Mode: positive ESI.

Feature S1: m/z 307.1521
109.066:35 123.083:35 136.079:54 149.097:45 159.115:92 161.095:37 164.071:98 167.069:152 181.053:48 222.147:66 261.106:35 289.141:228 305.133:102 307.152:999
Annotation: Fragment formulas: 289.141 C15H22NaO4+, 167.069 C7H12NaO3+, 161.095 C9H14NaO+, 149.097 C10H13O+. Ion formula C15H24NaO5+; adduct and structure open. It comes off at 230 s.
Structure candidates for C15H24O5 [M+Na]+, most likely first: Dihydroartemisinin, CC1CCC2C(C)C(O)OC3OC4(C)CCC1C32OO4 0.10; other 0.90

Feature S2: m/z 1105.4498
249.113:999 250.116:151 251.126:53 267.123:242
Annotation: Fragments: 267.123 C14H19O5+, 249.113 C14H17O4+. Ion formula C54H73O24+; adduct and structure open. Likely class: Lignan glycosides. It comes off at 232 s.
Structure candidates for C27H36O12 [2M+H]+, most likely first: Lyoniside, COc1cc(C2c3c(cc(OC)c(O)c3OC)CC(CO)C2COC2OCC(O)C(O)C2O)cc(OC)c1O 0.30; COc1cc(C2c3c(cc(OC)c(OC4OCC(O)C(O)C4O)c3OC)CC(CO)C2CO)cc(OC)c1O 0.12; COc1cc(C2c3c(cc(OC)c(O)c3OC)CC(COC3C(O)OCC(O)C3O)C2CO)cc(OC)c1O 0.04; other 0.54

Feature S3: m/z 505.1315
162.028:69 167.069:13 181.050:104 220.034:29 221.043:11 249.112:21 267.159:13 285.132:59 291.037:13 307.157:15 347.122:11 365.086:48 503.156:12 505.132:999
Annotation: Fragments: 249.112 C14H17O4+, 181.050 C9H9O4+. C22H26NaO12+; most likely C22H26O12 as [M+Na]+. No structure assigned. It comes off at 233 s.
Structure candidates for C22H26O12 [M+Na]+, most likely first: 4-Hydroxy-2-methoxyphenol 1-O-(6-O-syringoyl)glucoside, COc1cc(O)ccc1OC1OC(COC(=O)c2cc(OC)c(O)c(OC)c2)C(O)C(O)C1O 0.44; COc1cc(OC2OC(COC(=O)c3cc(OC)c(O)c(OC)c3)C(O)C(O)C2O)ccc1O 0.23; COc1ccc(OC2OC(COC(=O)c3cc(OC)c(O)c(OC)c3)C(O)C(O)C2O)c(O)c1 0.04; other 0.29

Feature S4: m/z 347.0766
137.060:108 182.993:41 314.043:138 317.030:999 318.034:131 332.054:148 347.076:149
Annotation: [M+H]+ of C17H14O8. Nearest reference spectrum 2-(3,4-dihydroxyphenyl)-5,7-dihydroxy-6,8-dimethoxychromen-4-one, c1(-c2cc(=O)c3c(O)c(OC)c(O)c(OC)c3o2)ccc(O)c(O)c1; the fit is partial, so an isomer is as likely. Class: Flavonoids. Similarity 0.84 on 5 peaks. It comes off at 238 s.

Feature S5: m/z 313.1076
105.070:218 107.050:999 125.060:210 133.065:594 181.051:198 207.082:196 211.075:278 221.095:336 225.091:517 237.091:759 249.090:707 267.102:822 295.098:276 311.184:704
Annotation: Main product ions: 267.102 C17H15O3+, 249.090 C17H13O2+, 237.091 C16H13O2+, 225.091 C15H13O2+, 133.065 C9H9O+, 107.050 C7H7O+. Ion formula C18H17O5+; adduct and structure open. It comes off at 256 s.

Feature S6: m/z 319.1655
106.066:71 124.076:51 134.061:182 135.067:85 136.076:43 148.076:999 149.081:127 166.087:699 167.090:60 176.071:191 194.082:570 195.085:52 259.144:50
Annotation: Peaks explained: 166.087 C9H12NO2+, 148.076 C9H10NO+. Ion formula C17H23N2O4+; adduct and structure open. It comes off at 261 s.

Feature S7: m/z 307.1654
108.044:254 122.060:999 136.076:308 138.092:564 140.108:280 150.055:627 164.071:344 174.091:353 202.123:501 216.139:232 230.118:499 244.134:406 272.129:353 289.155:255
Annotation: Fragment formulas: 244.134 C15H18NO2+, 230.118 C14H16NO2+, 202.123 C13H16NO+, 150.055 C8H8NO2+, 138.092 C8H12NO+, 122.060 C7H8NO+. Ion formula C16H23N2O4+; adduct and structure open. It comes off at 262 s.

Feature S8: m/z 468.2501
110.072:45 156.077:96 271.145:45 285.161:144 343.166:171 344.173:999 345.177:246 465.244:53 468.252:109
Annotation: Ion formula C26H34N3O5+; adduct and structure open. Possibly formed in the source. It comes off at 265 s.

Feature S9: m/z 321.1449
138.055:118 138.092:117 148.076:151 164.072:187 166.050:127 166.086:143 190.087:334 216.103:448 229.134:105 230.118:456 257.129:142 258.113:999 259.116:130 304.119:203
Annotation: Assigned ions: 258.113 C15H16NO3+, 230.118 C14H16NO2+, 216.103 C13H14NO2+. Ion formula C16H21N2O5+; adduct and structure open. It comes off at 266 s.

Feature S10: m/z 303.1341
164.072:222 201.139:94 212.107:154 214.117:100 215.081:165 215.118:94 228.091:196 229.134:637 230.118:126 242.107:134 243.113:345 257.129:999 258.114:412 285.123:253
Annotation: Peaks explained: 285.123 C16H17N2O3+, 258.114 C15H16NO3+, 257.129 C15H17N2O2+, 243.113 C14H15N2O2+, 229.134 C14H17N2O+, 164.072 C9H10NO2+. C16H19N2O4+; most likely C16H18N2O4 as [M+H]+. No structure assigned. It comes off at 267 s.
Structure candidates for C16H18N2O4 [M+H]+, most likely first: C=CC1=C(C)C(=CC2=C(C)C(CCC(=O)O)C(=O)N2)NC1=O 0.16; C=CC1=C(C)C(=O)NC1=CC1=C(C)C(CCC(=O)O)C(=O)N1 0.11; CC1CN1C1=CC(=O)c2c(c(CO)c(C=CCO)n2C)C1=O 0.04; other 0.69

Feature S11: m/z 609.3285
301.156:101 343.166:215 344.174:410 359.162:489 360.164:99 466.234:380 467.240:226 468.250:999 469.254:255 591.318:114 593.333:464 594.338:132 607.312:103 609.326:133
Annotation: Fragments: 468.250 C26H34N3O5+, 466.234 C26H32N3O5+, 359.162 C19H23N2O5+. C33H45N4O7+; most likely C33H44N4O7 as [M+H]+. No structure assigned. Likely class: Tetrapyrroles and derivatives. It comes off at 271 s.
Structure candidates for C33H44N4O7 [M+H]+, most likely first: C=CC1=C(C)C(Cc2[nH]c(Cc3[nH]c(CC4NC(=O)C(C)C4CCO)c(C)c3CCC(=O)O)c(CCC(=O)O)c2C)NC1=O 0.15; C=CC1=C(C)C(C(O)C2NC(=Cc3[nH]c(CC4NC(=O)C(C)C4CC)c(C)c3CCC(=O)O)C(CCC(=O)O)=C2C)NC1=O (in silico) 0.03; other 0.82

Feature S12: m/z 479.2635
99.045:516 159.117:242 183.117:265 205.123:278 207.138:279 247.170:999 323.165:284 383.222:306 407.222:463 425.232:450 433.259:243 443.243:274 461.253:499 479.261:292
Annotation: Ion formula C26H39O8+; adduct and structure open. It comes off at 287 s.

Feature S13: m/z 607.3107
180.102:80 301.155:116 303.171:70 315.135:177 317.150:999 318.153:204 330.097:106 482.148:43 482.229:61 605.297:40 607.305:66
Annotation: Assigned ions: 330.097 C17H16NO6+, 317.150 C17H21N2O4+, 315.135 C17H19N2O4+, 303.171 C17H23N2O3+, 301.155 C17H21N2O3+, 180.102 C10H14NO2+. C33H43N4O7+; most likely C33H42N4O7 as [M+H]+. No structure assigned. Likely class: Tetrapyrroles and derivatives. It comes off at 292 s.
Structure candidates for C33H42N4O7 [M+H]+, most likely first: C=CC1=C(C)C(Cc2[nH]c(Cc3[nH]c(C=C4NC(=O)C(C)C4CC)c(C)c3CCC(=O)O)c(CC(O)C(=O)O)c2C)NC1=O 0.08; C=CC1=C(C)C(Cc2[nH]c(Cc3[nH]c(C=C4NC(=O)C(C)C4CCO)c(C)c3CCC(=O)O)c(CCC(=O)O)c2C)NC1=O 0.04; C=CC1=C(C)C(Cc2[nH]c(Cc3[nH]c(C=C4NC(=O)C(C)C4C(C)O)c(C)c3CCC(=O)O)c(CCC(=O)O)c2C)NC1=O 0.04; CC=C1C(=O)NC(Cc2[nH]c(Cc3[nH]c(C=C4NC(=O)C(C)C4CC)c(C)c3CCC(=O)O)c(CCC(=O)O)c2C)C1=CO 0.03; other 0.81

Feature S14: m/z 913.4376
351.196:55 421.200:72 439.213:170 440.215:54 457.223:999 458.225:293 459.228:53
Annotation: Main product ions: 457.223 C26H33O7+, 439.213 C26H31O6+. Ion formula C52H65O14+; adduct and structure open. It comes off at 297 s.

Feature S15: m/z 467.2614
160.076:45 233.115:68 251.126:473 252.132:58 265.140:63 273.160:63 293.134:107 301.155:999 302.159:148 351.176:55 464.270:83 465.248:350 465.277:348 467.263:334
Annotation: Assigned ions: 301.155 C17H21N2O3+, 251.126 C10H15N6O2+. C21H35N6O6+ fits the precursor and fragments; [M+H]+ of C21H34N6O6. Structure not assigned. It comes off at 306 s.

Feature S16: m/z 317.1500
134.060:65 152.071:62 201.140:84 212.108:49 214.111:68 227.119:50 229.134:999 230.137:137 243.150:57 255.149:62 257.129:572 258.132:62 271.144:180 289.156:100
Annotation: Peaks explained: 289.156 C16H21N2O3+, 271.144 C16H19N2O2+, 257.129 C15H17N2O2+, 229.134 C14H17N2O+, 201.140 C13H17N2+, 134.060 C8H8NO+. C17H21N2O4+; most likely C17H20N2O4 as [M+H]+. No structure assigned. It comes off at 307 s.

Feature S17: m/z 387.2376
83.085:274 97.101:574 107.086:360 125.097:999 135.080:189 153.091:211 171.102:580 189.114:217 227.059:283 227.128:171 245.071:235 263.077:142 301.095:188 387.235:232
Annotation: Fragment formulas: 171.102 C9H15O3+, 125.097 C8H13O+. Ion formula C20H35O7+; adduct and structure open. It comes off at 317 s.

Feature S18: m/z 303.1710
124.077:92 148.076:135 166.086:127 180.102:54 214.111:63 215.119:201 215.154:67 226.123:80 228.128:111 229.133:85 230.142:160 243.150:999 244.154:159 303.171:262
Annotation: Fragment formulas: 243.150 C15H19N2O+, 215.119 C13H15N2O+. Ion formula C17H23N2O3+; adduct and structure open. Likely class: Tetrapyrroles and derivatives. Possibly formed in the source. It comes off at 321 s.

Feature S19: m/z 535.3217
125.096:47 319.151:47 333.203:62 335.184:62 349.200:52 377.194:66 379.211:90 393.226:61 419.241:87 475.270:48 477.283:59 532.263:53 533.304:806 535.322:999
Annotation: Unassigned. It comes off at 338 s.

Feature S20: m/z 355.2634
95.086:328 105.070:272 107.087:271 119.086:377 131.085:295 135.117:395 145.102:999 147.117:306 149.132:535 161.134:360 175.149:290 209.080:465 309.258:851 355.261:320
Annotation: Fragments: 309.258 C23H33+, 149.132 C11H17+, 145.102 C11H13+. Ion formula C24H35O2+; adduct and structure open. Likely class: Steroids and steroid derivatives. Possibly formed in the source. It comes off at 375 s.

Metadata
Sample origin: Homo sapiens
Instrument: maXis
Study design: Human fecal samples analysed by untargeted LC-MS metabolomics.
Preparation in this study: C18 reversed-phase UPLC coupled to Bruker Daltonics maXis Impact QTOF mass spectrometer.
Run details: method: C18 reversed-phase UPLC, Bruker maXis Impact QTOF; material: feces
Dataset: ONR - Human- QTOF
